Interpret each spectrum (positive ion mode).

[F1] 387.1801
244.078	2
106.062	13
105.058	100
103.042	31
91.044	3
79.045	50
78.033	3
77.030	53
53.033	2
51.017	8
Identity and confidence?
No confident match or formula. Eluted at 2.0 min.

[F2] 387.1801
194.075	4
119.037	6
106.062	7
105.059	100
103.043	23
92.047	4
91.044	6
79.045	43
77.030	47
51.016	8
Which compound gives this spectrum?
Unknown. Eluted at 2.1 min.

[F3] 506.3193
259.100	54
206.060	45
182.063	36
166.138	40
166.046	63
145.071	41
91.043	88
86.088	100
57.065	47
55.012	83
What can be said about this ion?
Unassigned. Eluted at 2.1 min.

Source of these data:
Organism or sample type: Antarctic bacteria
MS platform: Agilent QTOF
Dataset: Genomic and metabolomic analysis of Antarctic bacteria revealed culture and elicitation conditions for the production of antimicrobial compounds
